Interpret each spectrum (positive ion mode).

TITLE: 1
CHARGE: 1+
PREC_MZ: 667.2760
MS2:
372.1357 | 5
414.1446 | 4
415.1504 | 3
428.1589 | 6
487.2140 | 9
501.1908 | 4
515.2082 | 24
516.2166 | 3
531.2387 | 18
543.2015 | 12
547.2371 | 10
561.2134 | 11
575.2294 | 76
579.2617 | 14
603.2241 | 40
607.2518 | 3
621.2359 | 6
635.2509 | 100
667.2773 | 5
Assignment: Ion C37H39N4O8+, likely [M+H]+ of C37H38N4O8; structure open. Class: Tetrapyrroles and derivatives. Elutes at 334 s.
Peaks:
  372.1357 = C22H18N3O3+
  487.2140 = C31H27N4O2+ loss of C6H12O6
  543.2015 = C32H31O8+ loss of C5H8N4
  561.2134 = C33H29N4O5+ loss of C4H10O3
  575.2294 = C34H31N4O5+ loss of C3H8O3
  579.2617 = C34H35N4O5+ loss of C3H4O3
  603.2241 = C35H31N4O6+ loss of C2H8O2
  621.2359 = C35H33N4O7+ loss of C2H6O
  635.2509 = C36H35N4O7+ loss of CH4O
  667.2773 = C37H39N4O8+ precursor

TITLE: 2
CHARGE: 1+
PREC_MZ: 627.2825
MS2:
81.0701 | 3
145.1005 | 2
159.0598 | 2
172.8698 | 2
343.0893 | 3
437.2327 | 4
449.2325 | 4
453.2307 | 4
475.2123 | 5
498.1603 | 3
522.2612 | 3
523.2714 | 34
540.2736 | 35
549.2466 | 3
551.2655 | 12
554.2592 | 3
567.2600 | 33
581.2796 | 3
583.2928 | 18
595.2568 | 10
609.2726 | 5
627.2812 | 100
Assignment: Ion C35H39N4O7+, likely [M+H]+ of C35H38N4O7; structure open. Class: Tetrapyrroles and derivatives. Elutes at 338 s.
Ranked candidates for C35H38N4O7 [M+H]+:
  CCC1c2cc3[nH]c4c(c3C)C(=O)C(O)(C(=O)OC)c4c3nc(cc4[nH]c(cc(n2)C1C)c(C(C)=O)c4C)C(C)C3CCC(=O)O (0.38)
  not listed (0.62)
Peaks:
  81.0701 = C6H9+
  145.1005 = C11H13+
  522.2612 = C29H36N3O6+ loss of C6H3NO
  551.2655 = C33H35N4O4+ loss of C2H4O3
  567.2600 = C33H35N4O5+ loss of C2H4O2
  583.2928 = C34H39N4O5+ loss of CO2
  595.2568 = C34H35N4O6+ loss of CH4O
  609.2726 = C35H37N4O6+ loss of H2O
  627.2812 = C35H39N4O7+ precursor

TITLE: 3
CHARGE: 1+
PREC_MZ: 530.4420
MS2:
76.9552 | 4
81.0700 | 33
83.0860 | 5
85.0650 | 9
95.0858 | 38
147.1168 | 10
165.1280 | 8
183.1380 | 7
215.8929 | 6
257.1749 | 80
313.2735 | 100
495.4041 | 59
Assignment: Composition C30H60NO6+; not identified further. Elutes at 363 s.
Peaks:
  81.0700 = C6H9+
  83.0860 = C6H11+
  85.0650 = C5H9O+
  95.0858 = C7H11+
  147.1168 = C11H15+
  165.1280 = C11H17O+
  183.1380 = C11H19O2+
  257.1749 = C14H25O4+
  313.2735 = C19H37O3+
  495.4041 = C30H55O5+ loss of H2O + NH3

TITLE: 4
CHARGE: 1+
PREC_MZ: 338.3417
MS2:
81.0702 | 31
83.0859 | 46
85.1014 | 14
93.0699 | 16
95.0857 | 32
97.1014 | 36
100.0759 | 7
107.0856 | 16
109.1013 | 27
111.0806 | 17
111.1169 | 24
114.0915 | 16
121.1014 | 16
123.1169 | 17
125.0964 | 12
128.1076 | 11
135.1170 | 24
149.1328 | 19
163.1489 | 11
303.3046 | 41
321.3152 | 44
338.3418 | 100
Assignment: Ion C22H44NO+, likely [M+H]+ of C22H43NO; structure open. Elutes at 371 s.
Peaks:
  81.0702 = C6H9+
  83.0859 = C6H11+
  85.1014 = C6H13+
  93.0699 = C7H9+
  95.0857 = C7H11+
  97.1014 = C7H13+
  100.0759 = C5H10NO+
  107.0856 = C8H11+
  109.1013 = C8H13+
  111.0806 = C7H11O+
  111.1169 = C8H15+
  114.0915 = C6H12NO+
  121.1014 = C9H13+
  123.1169 = C9H15+
  125.0964 = C8H13O+
  128.1076 = C7H14NO+
  135.1170 = C10H15+
  149.1328 = C11H17+ loss of C11H27NO
  163.1489 = C12H19+ loss of C10H25NO
  303.3046 = C22H39+ loss of H2O + NH3
  321.3152 = C22H41O+ loss of NH3
  338.3418 = C22H44NO+ precursor

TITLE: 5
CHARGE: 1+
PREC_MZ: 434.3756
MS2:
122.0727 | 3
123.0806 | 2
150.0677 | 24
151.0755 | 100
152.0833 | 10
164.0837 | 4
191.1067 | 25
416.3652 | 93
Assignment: C26H48N3O2+ fits the precursor and fragments; [M+H]+ of C26H47N3O2. Structure not assigned. Elutes at 375 s.
Peaks:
  150.0677 = C9H10O2+•
  151.0755 = C9H11O2+
  152.0833 = C9H12O2+•
  191.1067 = C12H15O2+
  416.3652 = C26H46N3O+ loss of H2O

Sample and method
Species: Cucumis melo (melon)
Acquired on: Q Exactive
Time: 5 days
Material: leaves
Treatment: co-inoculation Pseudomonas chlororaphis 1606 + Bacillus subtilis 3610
Project: bacterized leaves
MassIVE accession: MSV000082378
